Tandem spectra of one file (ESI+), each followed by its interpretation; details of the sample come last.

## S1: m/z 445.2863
385.2712	999	C23H38NaO3+ loss of C2H4O2
445.2923	350	C25H42NaO5+ (precursor)
386.2748	245
387.2772	36
Assignment: Ion C25H42NaO5+, likely [M+Na]+ of C25H42O5; structure open. Estimated probability 0.99. RT 9.5 min.

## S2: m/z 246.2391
88.0764	999
228.2316	895	C14H30NO+ loss of H2O
106.0857	607
70.0648	274
57.0687	222
102.0917	167
71.0856	125	C5H11+ loss of C9H21NO2
202.2208	125
81.0699	118	C6H9+ loss of C8H23NO2
126.9556	111
229.2333	111
69.0695	92	C5H9+ loss of C9H23NO2
91.0536	87
199.9927	86
142.1249	82
176.9174	80
146.1105	79
82.0716	78
203.1231	75
89.0883	72
185.0249	70
54.0399	67
184.2065	67	C12H26N+ loss of C2H6O2
181.1024	66
139.0368	59
180.1509	58
85.1020	56	C6H13+ loss of C8H19NO2
67.0584	55
181.9812	55
234.0658	55
79.0520	54
84.0846	52
223.1152	52
186.0941	51
99.0804	50	C6H11O+ loss of C8H21NO
131.9487	50
Assignment: Ion formula C14H32NO2+; adduct and structure open. Estimated probability 1.00. RT 6.7 min.

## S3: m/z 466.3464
81.0698	999	C6H9+
427.3574	859
95.0854	626	C7H11+
121.1012	620	C9H13+
149.1322	575	C11H17+
69.0694	528	C5H9+
117.0541	477	C5H9O3+
109.1010	469	C8H13+
409.3464	457
123.1165	443	C9H15+
135.1170	344	C10H15+
83.0852	331	C6H11+
97.1008	288	C7H13+
199.1484	287	C15H19+
163.1477	286	C12H19+
107.0852	257	C8H11+
161.1322	252	C12H17+
217.1948	240	C16H25+
137.1329	237	C10H17+
93.0700	200	C7H9+
177.1648	189
119.0851	182	C9H11+
311.2368	181
271.2039	173
130.1595	170
428.3608	166
203.1796	160	C15H23+
297.2200	153
147.1164	152	C11H15+
175.1476	149	C13H19+
201.1638	139	C15H21+
189.1628	138	C14H21+
105.0702	137	C8H9+
299.2373	135
215.1436	130	C15H19O+
91.0542	123	C7H7+
Assignment: Ion C27H48NO5+, likely [M+NH4]+ of C27H44O5; structure open. Class: Prenol lipids. Estimated probability 0.97. RT 11.1 min.
Candidates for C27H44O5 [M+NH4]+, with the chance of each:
  0.36 CC(=O)OCC(COCC=C(C)CCC=C(C)CCC=C(C)CCC=C(C)C)OC(C)=O
  0.64 not listed

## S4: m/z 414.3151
81.0699	999	C6H9+
93.0701	650	C7H9+
95.0863	564	C7H11+
147.1169	511	C11H15+
133.1011	466	C10H13+
161.1315	419	C12H17+
159.1168	407	C12H15+
69.0701	401	C5H9+
135.1169	382	C10H15+
121.1017	353	C9H13+
109.1018	323	C8H13+
149.1330	320	C11H17+
79.0533	308	C6H7+
203.1805	297	C15H23+
119.0844	292
55.0531	247
107.0861	247	C8H11+
105.0695	241	C8H9+
59.0478	208
123.1171	168	C9H15+
148.1201	168
163.1487	166	C12H19+
189.1650	142
57.0697	140	C4H9+
111.1177	136	C8H15+
131.0847	125	C10H11+
145.1012	114	C11H13+
189.1238	113
67.0518	104
134.1043	100
146.1081	99
83.0868	96
151.1138	96
91.0502	93
162.1373	93
57.0343	92	C3H5O+
Assignment: Ion C23H44NO5+, likely [M+NH4]+ of C23H40O5; structure open. Estimated probability 0.95. RT 9.0 min.

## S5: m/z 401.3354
137.0596	999	C8H9O2+
177.0910	379	C11H13O2+
163.0755	129	C10H11O2+
191.1067	128	C12H15O2+
138.0628	93
69.0697	67	C5H9+
57.0693	63	C4H9+
151.0752	52	C9H11O2+
83.0854	51	C6H11+
71.0851	49	C5H11+
178.0945	46
81.0694	43	C6H9+
Assignment: Ion formula C27H45O2+; adduct and structure open. Class: Prenol lipids. Estimated probability 0.99. RT 10.5 min.
Candidates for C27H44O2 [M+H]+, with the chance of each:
  0.30 CC(=CCCC1(C)CCc2cc(O)cc(C)c2O1)CCCC(C)CCCC(C)C
  0.70 not listed

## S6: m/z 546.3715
236.1501	999	C10H22NO5+
184.0732	345
528.3708	208	C32H50NO5+ loss of H2O
104.1069	155
237.1542	122
529.3715	90
544.3371	43
144.1011	40
544.3690	36
107.0849	35
145.1011	35
185.0773	30
Assignment: LDGTS 22:6, C32H51NO6, [M+H]+; lyso-DGTS or lyso-DGTA betaine lipid by its class-specific fragments. RT 9.1 min.

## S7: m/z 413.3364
413.3419	999	C28H45O2+ (precursor)
69.0694	128	C5H9+
83.0856	86	C6H11+
81.0700	83	C6H9+
125.0594	71	C7H9O2+
95.0853	68	C7H11+
97.1015	66	C7H13+
135.1163	62	C10H15+
161.1315	59	C12H17+
147.1169	55	C11H15+
109.1008	54	C8H13+
123.1168	54	C9H15+
93.0694	52	C7H9+
149.1327	42	C11H17+
255.1743	41	C18H23O+ loss of C10H22O
121.1014	40	C9H13+
395.3300	39	C28H43O+ loss of H2O
159.1155	39
57.0695	38	C4H9+
133.1010	37	C10H13+
273.1857	36	C18H25O2+ loss of C10H20
55.0539	35	C4H7+
137.0598	33	C8H9O2+
189.1637	32	C14H21+
111.1168	31	C8H15+
71.0854	29	C5H11+
187.1485	26	C14H19+
297.2193	26	C21H29O+ loss of C7H16O
145.1010	26	C11H13+
131.0852	25	C10H11+
175.1492	24
163.1477	21	C12H19+
179.1066	21	C11H15O2+
203.1796	21	C15H23+
197.1318	20	C15H17+
119.0852	20	C9H11+
Assignment: Best ion formula, uncertain: C28H45O2+. Estimated probability 0.52. RT 11.4 min.

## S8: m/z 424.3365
81.0698	999	C6H9+
149.1322	512	C11H17+
95.0856	474	C7H11+
121.1009	448	C9H13+
109.1011	328	C8H13+
117.0546	321	C5H9O3+
69.0697	311	C5H9+
135.1166	288	C10H15+
123.1163	263	C9H15+
107.0853	262	C8H11+
93.0699	217	C7H9+
163.1476	185	C12H19+
217.1948	143	C16H25+
137.1321	140	C10H17+
83.0858	133	C6H11+
147.1166	120	C11H15+
177.1635	108	C13H21+
161.1327	106	C12H17+
203.1790	103	C15H23+
79.0539	99	C6H7+
67.0540	87	C5H7+
57.0330	84	C3H5O+
191.1794	77	C14H23+
55.0537	73	C4H7+
57.0697	70	C4H9+
135.0646	70	C5H11O4+
175.1488	70	C13H19+
189.1635	62	C14H21+
133.1006	61	C10H13+
205.1954	59	C15H25+
105.0701	59	C8H9+
119.0854	56	C9H11+
82.0733	53
150.1356	49
97.1004	48	C7H13+
273.2558	46	C20H33+ loss of C5H13NO4
Assignment: Ion C25H46NO4+, likely [M+NH4]+ of C25H42O4; structure open. Estimated probability 0.96. RT 10.6 min.

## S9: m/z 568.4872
326.2686	999	C19H36NO3+
76.0391	939	C2H6NO2+
233.2259	250	C17H29+
251.2383	230
312.2527	227	C18H34NO3+
327.2721	221
344.2808	153	C19H38NO4+
109.1012	140	C8H13+
121.1010	138	C9H13+
135.1165	130	C10H15+
149.1327	123	C11H17+
237.2213	118	C16H29O+
95.0855	115	C7H11+
111.1171	95	C8H15+
83.0856	95	C6H11+
81.0699	80	C6H9+
280.2632	76	C18H34NO+
97.1011	75	C7H13+
71.0850	68	C5H11+
69.0700	62	C5H9+
137.1324	57	C10H17+
163.1491	57
330.2653	56	C18H36NO4+
57.0697	56	C4H9+
177.1640	51	C13H21+
313.2592	49
345.2847	42
238.2245	42
123.1169	41	C9H15+
234.2302	41
219.2094	39
252.2397	39
93.0705	37
147.1164	36
328.2765	35
67.0541	34
Assignment: Ion C34H66NO5+, likely [M+H]+ of C34H65NO5; structure open. Estimated probability 0.97. RT 12.0 min.
Candidates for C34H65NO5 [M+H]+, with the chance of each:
  0.48 CC(C)CCCCCCCCCCCC(=O)OC(CCCCCCCCCCCC(C)C)CC(=O)NCC(=O)O
  0.52 not listed

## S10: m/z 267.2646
57.0696	999	C4H9+
81.0693	585	C6H9+ loss of C12H26O
71.0852	526	C5H11+ loss of C13H24O
95.0858	323	C7H11+ loss of C11H24O
55.0534	313	C4H7+
67.0539	254	C5H7+
83.0855	229	C6H11+ loss of C12H24O
69.0691	187	C5H9+ loss of C13H26O
85.1007	164	C6H13+ loss of C12H22O
109.1011	119	C8H13+ loss of C10H22O
161.1319	113
119.0849	95
111.1167	75	C8H15+ loss of C10H20O
58.0727	71
185.1292	68
97.1013	67	C7H13+ loss of C11H22O
93.0690	62	C7H9+ loss of C11H26O
219.2120	60
135.1163	59	C10H15+ loss of C8H20O
124.1228	58
149.1311	58
91.0532	57
159.1171	55
107.0855	53	C8H11+ loss of C10H24O
123.1188	53
157.1024	53
206.1229	50
197.1338	49
210.1894	48
187.1491	47
163.1478	47
145.1033	44
147.1183	44
171.1159	43
225.1975	41
105.0699	39
Assignment: Ion formula C18H35O+; adduct and structure open. Estimated probability 1.00. RT 10.9 min.
Candidates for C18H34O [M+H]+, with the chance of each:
  0.05 octadec-1-yn-3-ol, C#CC(O)CCCCCCCCCCCCCCC
  0.05 octadec-1-en-5-one, C=CCCC(=O)CCCCCCCCCCCCC
  0.04 octadec-17-en-6-one, C=CCCCCCCCCCCC(=O)CCCCC
  0.86 not listed

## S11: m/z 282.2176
282.2216	999	C20H28N+ (precursor)
134.0965	156	C9H12N+ loss of C11H16
211.1355	84	C15H17N+•
57.0693	40	C4H9+
210.1286	27	C15H16N+ loss of C5H12
135.0984	24
71.0858	20	C5H11+
203.1809	18
83.0862	17	C6H11+ loss of C14H17N
93.0700	15	C7H9+ loss of C13H19N
131.0845	14	C10H11+ loss of C10H17N
147.1151	14
81.0701	12	C6H9+
95.0843	10
69.0693	9	C5H9+
109.1018	8	C8H13+ loss of C12H15N
123.1167	8	C9H15+ loss of C11H13N
170.0984	7
136.1190	7
149.0219	7
79.0537	7	C6H7+
72.0807	6	C4H10N+
117.0686	6
55.0532	6
149.1183	6
133.1006	6
107.0856	5
212.1393	5
58.0734	5
97.1026	5
Assignment: Ion formula C20H28N+; adduct and structure open. Estimated probability 1.00. RT 10.8 min.
Candidates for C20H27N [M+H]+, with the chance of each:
  0.09 DBDPA, CC(C)(C)c1ccc(Nc2ccc(C(C)(C)C)cc2)cc1
  0.05 N-phenyl-4-(2,4,4-trimethylpentan-2-yl)aniline, CC(C)(C)CC(C)(C)c1ccc(Nc2ccccc2)cc1
  0.86 not listed

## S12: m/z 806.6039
184.0731	999	C5H15NO4P+
806.6153	677
788.6055	443
789.6082	258
549.4880	71	C35H65O4+
185.0766	57
790.6152	56
311.2580	42	C19H35O3+
313.2744	37
Assignment: Precursor ion composition C47H85NO7P+; no structure assigned. RT 10.2 min.

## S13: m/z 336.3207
69.0696	999	C5H9+
81.0696	865	C6H9+
83.0854	840	C6H11+
97.1008	727	C7H13+
57.0695	714	C4H9+
95.0856	624	C7H11+
109.1012	447	C8H13+
55.0534	437	C4H7+
111.0802	264	C7H11O+
135.1163	262	C10H15+
121.1016	261	C9H13+
67.0540	239	C5H7+
100.0760	238	C5H10NO+
123.1160	215	C9H15+
93.0701	214	C7H9+
114.0908	208	C6H12NO+
71.0850	200	C5H11+
107.0857	198	C8H11+
86.0602	187	C4H8NO+
97.0652	174	C6H9O+
142.1223	159	C8H16NO+ loss of C14H26
111.1162	140	C8H15+
79.0542	136	C6H7+
133.1013	134	C10H13+
85.1014	122	C6H13+
128.1065	121	C7H14NO+
163.1472	117	C12H19+ loss of C10H23NO
91.0555	112
149.1327	108	C11H17+ loss of C11H25NO
125.0965	106	C8H13O+
71.0487	93	C4H7O+
153.1267	93	C10H17O+ loss of C12H25N
119.0842	90
147.1173	87	C11H15+ loss of C11H27NO
161.1346	85
319.3000	76	C22H39O+ loss of NH3
Assignment: Ion formula C22H42NO+; adduct and structure open. Estimated probability 0.97. RT 10.8 min.

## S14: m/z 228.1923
95.0854	999	C7H11+ loss of C6H15NO2
81.0699	863	C6H9+ loss of C7H17NO2
67.0540	579	C5H7+ loss of C8H19NO2
55.0538	484	C4H7+ loss of C9H19NO2
83.0858	436	C6H11+ loss of C7H15NO2
69.0695	342	C5H9+ loss of C8H17NO2
109.1010	335	C8H13+ loss of C5H13NO2
93.0700	199	C7H9+ loss of C6H17NO2
79.0538	195	C6H7+ loss of C7H19NO2
107.0853	126	C8H11+ loss of C5H15NO2
123.1169	123	C9H15+ loss of C4H11NO2
85.0642	99	C5H9O+ loss of C8H17NO
91.0546	89	C7H7+ loss of C6H19NO2
72.0441	89	C3H6NO+ loss of C10H20O
97.1014	85	C7H13+ loss of C6H13NO2
57.0692	84	C4H9+ loss of C9H17NO2
96.0882	80
82.0737	80
175.1478	79	C13H19+ loss of 2 H2O + NH3
71.0491	72	C4H7O+ loss of C9H19NO
131.0853	68
133.1004	61	C10H13+ loss of C3H13NO2
121.1015	60	C9H13+ loss of C4H13NO2
68.0572	55
173.1313	52
147.1167	44	C11H15+ loss of C2H11NO2
149.1328	43	C11H17+ loss of C2H9NO2
163.1487	43	C12H19+ loss of CH7NO2
125.0954	41	C8H13O+ loss of C5H13NO
114.0901	37
59.0359	32
119.0862	32
111.0802	30
Assignment: Ion formula C13H26NO2+; adduct and structure open. Estimated probability 1.00. RT 10.6 min.

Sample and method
Organism or sample type: Taonia atomaria
MS platform: LCMS q-Tof
Preparation in this study: Fronds dipped 5 s in methanol; UHPLC (Kinetex phenylhexyl) with Bruker QToF Impact II, positive ESI; XCMS processing.
Study design: Surface metabolome of the brown alga Taonia atomaria was monitored monthly from February to July 2017 at five Mediterranean sites with different trace metal contamination. The study relates surface metabolite profiles to season, site, and environmental parameters such as temperature and copper.
Material: algal surface extract
Extract: methanol, 5 s dip
Data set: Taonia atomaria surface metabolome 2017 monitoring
Tags: Seaweed, Taonia atomaria, Surface metabolome, Epibiosis, LCMS
